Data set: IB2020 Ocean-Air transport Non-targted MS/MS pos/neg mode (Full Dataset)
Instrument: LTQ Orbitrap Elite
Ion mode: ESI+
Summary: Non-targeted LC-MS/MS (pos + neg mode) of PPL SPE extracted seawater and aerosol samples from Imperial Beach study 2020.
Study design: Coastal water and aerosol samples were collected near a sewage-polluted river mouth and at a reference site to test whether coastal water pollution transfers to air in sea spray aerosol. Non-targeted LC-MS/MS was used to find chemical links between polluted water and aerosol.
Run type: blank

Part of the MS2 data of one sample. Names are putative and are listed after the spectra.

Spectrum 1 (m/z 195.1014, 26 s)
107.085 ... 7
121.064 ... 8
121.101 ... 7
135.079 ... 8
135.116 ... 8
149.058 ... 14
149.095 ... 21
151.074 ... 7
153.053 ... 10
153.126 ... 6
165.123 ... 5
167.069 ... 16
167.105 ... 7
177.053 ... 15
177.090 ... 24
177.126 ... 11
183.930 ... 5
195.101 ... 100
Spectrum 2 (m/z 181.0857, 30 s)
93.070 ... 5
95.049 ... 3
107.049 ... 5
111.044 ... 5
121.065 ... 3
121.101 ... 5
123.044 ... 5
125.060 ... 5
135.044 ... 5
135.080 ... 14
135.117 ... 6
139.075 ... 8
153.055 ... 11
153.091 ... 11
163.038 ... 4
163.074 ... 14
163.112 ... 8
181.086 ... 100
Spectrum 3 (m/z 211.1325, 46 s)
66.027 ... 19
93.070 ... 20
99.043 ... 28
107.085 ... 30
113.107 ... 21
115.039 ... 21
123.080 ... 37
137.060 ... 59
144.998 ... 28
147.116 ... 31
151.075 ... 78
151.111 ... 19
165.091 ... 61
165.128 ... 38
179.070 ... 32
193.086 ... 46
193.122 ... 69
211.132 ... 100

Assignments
1 (195.1014): Ion C11H15O3+, likely [M+H]+ of C11H14O3; structure open. Estimated probability 0.79.
Fragment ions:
- 195.101 precursor
- 177.090 C11H13O2+ (loss of H2O)
- 167.105 C10H15O2+ (loss of CO)
- 167.069 C9H11O3+ (loss of C2H4)
- 153.053 C8H9O3+ (loss of C3H6)
- 151.074 C9H11O2+ (loss of C2H4O)
- 149.095 C10H13O+ (loss of CH2O2)
- 149.058 C9H9O2+ (loss of C2H6O)
- 135.079 C9H11O+ (loss of C2H4O2)
- 121.101 C9H13+ (loss of C2H2O3)
- 121.064 C8H9O+ (loss of C3H6O2)
- 107.085 C8H11+ (loss of C3H4O3)
2 (181.0857): Ion C10H13O3+, likely [M+H]+ of C10H12O3; structure open. Estimated probability 0.82.
Fragment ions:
- 181.086 precursor
- 163.074 C10H11O2+ (loss of H2O)
- 153.091 C9H13O2+ (loss of CO)
- 153.055 C8H9O3+ (loss of C2H4)
- 139.075 C8H11O2+ (loss of C2H2O)
- 135.080 C9H11O+ (loss of CH2O2)
- 135.044 C8H7O2+ (loss of C2H6O)
- 125.060 C7H9O2+ (loss of C3H4O)
- 123.044 C7H7O2+ (loss of C3H6O)
- 121.065 C8H9O+ (loss of C2H4O2)
- 111.044 C6H7O2+ (loss of C4H6O)
- 107.049 C7H7O+ (loss of C3H6O2)
- 95.049 C6H7O+ (loss of C4H6O2)
- 93.070 C7H9+ (loss of C3H4O3)
3 (211.1325): Precursor ion composition C12H19O3+; no structure assigned.
Fragment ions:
- 211.132 precursor
- 193.122 C12H17O2+ (loss of H2O)
- 165.128 C11H17O+ (loss of CH2O2)
- 165.091 C10H13O2+ (loss of C2H6O)
- 151.111 C10H15O+ (loss of C2H4O2)
- 151.075 C9H11O2+ (loss of C3H8O)
- 147.116 C11H15+ (loss of CH2O2 + H2O)
- 137.060 C8H9O2+ (loss of C4H10O)
- 123.080 C8H11O+ (loss of C4H8O2)
- 115.039 C5H7O3+ (loss of C7H12)
- 107.085 C8H11+
- 99.043 C5H7O2+
- 93.070 C7H9+
